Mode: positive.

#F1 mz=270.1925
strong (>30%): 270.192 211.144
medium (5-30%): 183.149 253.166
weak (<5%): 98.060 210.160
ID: The ion is C12H24N5O2+. Estimated probability 1.00. Retention 0.9 min.

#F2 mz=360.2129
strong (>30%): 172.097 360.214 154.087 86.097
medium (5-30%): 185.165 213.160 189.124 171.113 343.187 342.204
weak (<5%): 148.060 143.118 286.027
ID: Main product ions: 213.160 C11H21N2O2+, 189.124 C8H17N2O3+, 185.165 C10H21N2O+, 172.097 C8H14NO3+, 154.087 C8H12NO2+, 86.097 C5H12N+. Best ion formula, uncertain: C16H30N3O6+. Estimated probability 0.67. Retention 0.9 min.

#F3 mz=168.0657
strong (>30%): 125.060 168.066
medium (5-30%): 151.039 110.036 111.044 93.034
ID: Fragment formulas: 151.039 C8H7O3+, 125.060 C7H9O2+, 111.044 C6H7O2+, 93.034 C6H5O+. The ion is C8H10NO3+. Estimated probability 1.00. Retention 0.9 min.

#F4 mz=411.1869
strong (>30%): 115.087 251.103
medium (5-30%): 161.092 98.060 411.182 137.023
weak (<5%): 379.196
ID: C18H27N4O7+; most likely C18H26N4O7 as [M+H]+. No structure assigned. Estimated probability 0.98. Retention 0.9 min.
Possible structures for C18H26N4O7 [M+H]+ (probability): NCCCC(NC(=O)c1cccc(O)c1O)C(=O)NC(CCCC(N)=O)C(=O)O (in silico), p=0.13; other, p=0.87

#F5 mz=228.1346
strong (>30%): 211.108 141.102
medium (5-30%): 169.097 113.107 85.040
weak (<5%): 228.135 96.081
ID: C10H18N3O3+; most likely C10H17N3O3 as [M+H]+. No structure assigned. Estimated probability 0.90. Retention 0.9 min.
Possible structures for C10H17N3O3 [M+H]+ (probability): Cordycedipeptide A, CCC(C)C1NC(=O)C(CC(N)=O)NC1=O, p=0.39; CC(C)CC1NC(=O)C(CC(N)=O)NC1=O, p=0.20; other, p=0.41

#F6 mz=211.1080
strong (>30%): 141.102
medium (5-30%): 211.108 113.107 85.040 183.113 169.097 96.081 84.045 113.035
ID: Peaks explained: 141.102 C7H13N2O+, 113.107 C6H13N2+. The ion is C10H15N2O3+. Estimated probability 0.96. Retention 0.9 min.
Possible structures (probability): CC(C)CC1NC(=O)C(CC(=O)O)NC1=O as [M+H-H2O]+, p=0.13; 1-acetyl-3-(2-methylpropylidene)piperazine-2,5-dione, CC(=O)N1CC(=O)NC(=CC(C)C)C1=O as [M+H]+, p=0.08; other, p=0.79

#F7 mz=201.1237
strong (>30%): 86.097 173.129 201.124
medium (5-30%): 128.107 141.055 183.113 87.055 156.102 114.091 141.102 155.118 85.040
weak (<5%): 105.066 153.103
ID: C9H17N2O3+; most likely C9H16N2O3 as [M+H]+. No structure assigned. Likely class: Carboxylic acids and derivatives. Estimated probability 0.95. Retention 0.9 min.
Possible structures for C9H16N2O3 [M+H]+ (probability): CC(C)CC1N=C(O)C(CO)N=C1O, p=0.30; Cyclo-(Ile-Ser), CCC(C)C1NC(=O)C(CO)NC1=O, p=0.26; other, p=0.44

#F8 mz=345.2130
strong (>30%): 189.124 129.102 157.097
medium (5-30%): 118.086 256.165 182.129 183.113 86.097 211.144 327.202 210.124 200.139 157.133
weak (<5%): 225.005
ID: C15H29N4O5+; most likely C15H28N4O5 as [M+H]+. No structure assigned. Estimated probability 0.99. Retention 0.9 min.
Possible structures for C15H28N4O5 [M+H]+ (probability): CC(NC(=O)C(NC(=O)CN)C(C)C)C(=O)NC(C(=O)O)C(C)C (in silico), p=0.15; other, p=0.85

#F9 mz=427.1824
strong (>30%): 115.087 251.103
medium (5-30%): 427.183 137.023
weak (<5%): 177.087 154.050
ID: C18H27N4O8+; most likely C18H26N4O8 as [M+H]+. No structure assigned. Estimated probability 0.99. Retention 0.9 min.
Possible structures for C18H26N4O8 [M+H]+ (probability): NCCCC(NC(=O)c1cccc(O)c1O)C(=O)NC(CCCN(O)C=O)C(=O)O (in silico), p=0.20; other, p=0.80

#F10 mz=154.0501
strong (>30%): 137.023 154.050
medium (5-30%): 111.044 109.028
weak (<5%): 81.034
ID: The ion is C7H8NO3+. Estimated probability 1.00. Retention 1.0 min.

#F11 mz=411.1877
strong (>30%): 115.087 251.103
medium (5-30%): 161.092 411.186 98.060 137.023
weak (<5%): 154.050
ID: C18H27N4O7+; most likely C18H26N4O7 as [M+H]+. No structure assigned. Likely class: Carboxylic acids and derivatives. Estimated probability 0.98. Retention 1.0 min.
Possible structures for C18H26N4O7 [M+H]+ (probability): NCCCC(NC(=O)c1cccc(O)c1O)C(=O)NC(CCCC(N)=O)C(=O)O (in silico), p=0.13; other, p=0.87

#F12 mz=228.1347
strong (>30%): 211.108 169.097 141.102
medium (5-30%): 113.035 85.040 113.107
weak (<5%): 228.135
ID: C10H18N3O3+; most likely C10H17N3O3 as [M+H]+. No structure assigned. Likely class: Carboxylic acids and derivatives. Estimated probability 0.89. Retention 1.0 min.
Possible structures for C10H17N3O3 [M+H]+ (probability): Cordycedipeptide A, CCC(C)C1NC(=O)C(CC(N)=O)NC1=O, p=0.39; CC(C)CC1NC(=O)C(CC(N)=O)NC1=O, p=0.20; other, p=0.41

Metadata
Source: Amycolatopsis
Instrument: Q-Exactive
Study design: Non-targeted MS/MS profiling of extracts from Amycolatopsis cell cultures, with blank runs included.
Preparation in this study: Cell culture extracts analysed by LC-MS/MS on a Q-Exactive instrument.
Material: cell culture extract
Method: Q-Exactive LC-MS/MS
Dataset: Amycolatopsis Extracts
